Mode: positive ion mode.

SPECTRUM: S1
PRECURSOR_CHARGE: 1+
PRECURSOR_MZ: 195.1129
195.113=100 = precursor
151.123=1
139.123=1
138.066=1
136.047=1
98.060=24 = C5H8NO+
89.060=1
84.081=4 = C5H10N+
81.034=1
74.097=1
70.066=72 = C4H8N+
Call: Composition C10H15N2O2+; not identified further. Class: Carboxylic acids and derivatives. RT = 0.8 min

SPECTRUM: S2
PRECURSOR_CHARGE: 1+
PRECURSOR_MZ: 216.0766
216.077=100 = precursor
198.066=72 = C11H8N3O+
198.045=2
188.126=3
186.066=4 = C10H8N3O+
170.071=3 = C10H8N3+
121.065=5 = C8H9O+
120.055=3
81.034=11 = C5H5O+
68.919=2
Call: Likely formula C11H9N3O2 ([M+H]+, ion C11H10N3O2+). RT = 1.0 min.
Chance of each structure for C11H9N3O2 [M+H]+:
  Pirquinozol, O=c1[nH]c2ccccc2c2cc(CO)nn12 0.15
  O=C(Nc1ccccc1O)c1cccnn1 (in silico) 0.04
  N-(3-hydroxy-2-pyridinyl)pyridine-3-carboxamide, O=C(Nc1ncccc1O)c1cccnc1 0.03
  not listed 0.78

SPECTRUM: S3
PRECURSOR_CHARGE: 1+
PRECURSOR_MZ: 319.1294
319.129=58 = precursor
303.322=4
301.118=31 = C16H17N2O4+
283.108=7 = C16H15N2O3+
265.096=6
247.086=13 = C16H11N2O+
241.098=21 = C14H13N2O2+
237.103=5 = C15H13N2O+
224.902=7
223.085=5
211.087=100 = C13H11N2O+
209.072=5 = C13H9N2O+
195.093=5 = C13H11N2+
182.084=9
116.962=4
Call: Likely formula C16H18N2O5 ([M+H]+, ion C16H19N2O5+). RT = 1.7 min.
Chance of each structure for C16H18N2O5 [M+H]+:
  1-(1H-perimidin-2-yl)pentane-1,2,3,4,5-pentol, OCC(O)C(O)C(O)C(O)C1=Nc2cccc3cccc(c23)N1 0.16
  1-(9H-pyrido[3,4-b]indol-1-yl)pentane-1,2,3,4,5-pentol, OCC(O)C(O)C(O)C(O)c1nccc2c1[nH]c1ccccc12 (in silico) 0.13
  1-(1H-benzo[f]benzimidazol-2-yl)pentane-1,2,3,4,5-pentol, OCC(O)C(O)C(O)C(O)c1nc2cc3ccccc3cc2[nH]1 0.13
  OCc1cc2c([nH]c3ccccc32)c(C(O)C(O)C(O)CO)n1 0.06
  not listed 0.52

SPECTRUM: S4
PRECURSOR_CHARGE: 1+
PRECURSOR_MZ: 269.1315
242.788=5
224.896=9
221.128=28 = C12H17N2O2+
152.014=5
138.091=20 = C8H12NO+
121.065=79 = C8H9O+
104.053=100 = C4H10NS+
101.071=17 = C4H9N2O+
84.960=21
75.096=5
64.972=5
62.083=6
61.011=23 = C2H5S+
56.050=69 = C3H6N+
Call: Likely formula C13H20N2O2S ([M+H]+, ion C13H21N2O2S+). Class: Carboxylic acids and derivatives. RT = 1.8 min.
Chance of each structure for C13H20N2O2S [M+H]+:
  CSCCC(N)C(=O)NCCc1ccc(O)cc1 (in silico) 0.22
  not listed 0.78

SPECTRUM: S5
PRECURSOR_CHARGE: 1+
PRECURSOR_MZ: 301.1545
301.154=3 = precursor
284.130=1
283.108=76
265.097=4
247.086=6
239.081=25 = C14H11N2O2+
237.102=1
235.087=4
223.085=2
222.136=3
222.079=2
213.066=4
211.086=24 = C13H11N2O+
185.072=8 = C11H9N2O+
178.086=6 = C10H12NO2+
164.071=4
138.091=12 = C8H12NO+
136.076=100 = C8H10NO+
121.065=45 = C8H9O+
119.049=7 = C8H7O+
107.049=4
91.055=5 = C7H7+
Call: Likely formula C17H20N2O3 ([M+H]+, ion C17H21N2O3+). Class: Carboxylic acids and derivatives. RT = 2.0 min.
Chance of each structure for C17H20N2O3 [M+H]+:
  NC(Cc1ccc(O)cc1)C(=O)NCCc1ccc(O)cc1 (in silico) 0.22
  not listed 0.78

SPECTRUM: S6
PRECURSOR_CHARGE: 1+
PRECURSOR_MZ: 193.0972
193.096=3 = precursor
176.070=44 = C10H10NO2+
175.123=4
165.103=3
148.076=100 = C9H10NO+
137.107=3
136.938=2
130.065=22 = C9H8N+
106.065=5 = C7H8N+
100.039=6 = C4H6NO2+
Call: Likely formula C10H12N2O2 ([M+H]+, ion C10H13N2O2+). RT = 2.1 min

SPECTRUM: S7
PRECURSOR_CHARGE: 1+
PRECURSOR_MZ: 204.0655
204.065=9 = precursor
186.054=4
176.070=12 = C10H10NO2+
158.060=44 = C10H8NO+
148.076=100 = C9H10NO+
130.065=42 = C9H8N+
118.033=4
90.092=4
63.887=3
60.045=6
59.065=3
Call: Likely formula C11H9NO3 ([M+H]+, ion C11H10NO3+). RT = 2.1 min.
Chance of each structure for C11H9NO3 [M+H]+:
  Indole-3-pyrubate, O=C(O)C(=O)Cc1c[nH]c2ccccc12 0.11
  not listed 0.89

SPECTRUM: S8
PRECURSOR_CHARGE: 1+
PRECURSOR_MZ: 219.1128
219.113=12 = precursor
191.118=8 = C11H15N2O+
174.091=5
148.076=2
146.096=12 = C10H12N+
131.049=1 = C9H7O+
128.058=5
120.081=100 = C8H10N+
105.070=1
91.055=3
84.081=1
72.045=5 = C3H6NO+
70.066=2 = C4H8N+
Call: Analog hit: Prolylyphenylalanine | O=C(O)C(Cc1ccccc1)N=C(O)C1CCCN1 | [M+H-H2O]+ | delta -26.0157 | -C2H2. (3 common, 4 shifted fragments) That gives C12H15N2O2+. Treat the relationship as a lead only. RT = 2.1 min

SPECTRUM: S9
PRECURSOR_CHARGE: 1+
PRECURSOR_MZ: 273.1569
273.157=100 = precursor
255.112=44
219.148=83 = C11H20N2NaO+
195.091=63
139.086=61 = C7H11N2O+
107.049=34 = C7H7O+
83.095=15
Call: Likely formula C14H22N2O2 ([M+Na]+, ion C14H22N2NaO2+). This ion alone may not settle the call. RT = 2.2 min

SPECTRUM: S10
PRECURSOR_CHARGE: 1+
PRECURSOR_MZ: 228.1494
228.150=98 = precursor
211.143=3
211.122=6
209.160=2
200.090=4
164.944=2
159.091=3
155.849=2
145.076=100 = C9H9N2+
130.123=3
105.070=2
84.081=49 = C5H10N+
57.070=2
55.028=2
Call: Likely formula C14H17N3 ([M+H]+, ion C14H18N3+). RT = 2.3 min

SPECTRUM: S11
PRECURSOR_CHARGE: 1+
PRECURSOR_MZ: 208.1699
208.169=15 = precursor
190.085=4
184.969=26
174.985=7
162.091=9
140.818=3
121.065=100 = C8H9O+
93.070=5 = C7H9+
88.112=5 = C5H14N+
60.040=3
Call: Composition C13H22NO+; not identified further. Class: Phenols. RT = 2.3 min

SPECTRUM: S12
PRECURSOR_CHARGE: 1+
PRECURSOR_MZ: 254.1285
254.128=50 = precursor
236.118=2
224.912=3
217.137=1
209.106=6
198.103=16 = C12H12N3+
197.841=2
181.076=100 = C12H9N2+
131.069=2
92.050=2
86.097=2
Call: Likely formula C15H15N3O ([M+H]+, ion C15H16N3O+). RT = 2.5 min.
Chance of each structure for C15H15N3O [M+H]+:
  CCC(=O)NCc1nccc2c1[nH]c1ccccc12 (in silico) 0.17
  not listed 0.83

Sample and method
Species: Bacillus subtilis
MS platform: Q Exactive HF
Preparation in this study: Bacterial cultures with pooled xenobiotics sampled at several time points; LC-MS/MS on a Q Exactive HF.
Sample: treatment: control (no xenobiotics); time: time point 9; method: Q Exactive HF
Title: 20220524 ChemProp2 Xenobiotic Metabolism Experiment 2
Tags: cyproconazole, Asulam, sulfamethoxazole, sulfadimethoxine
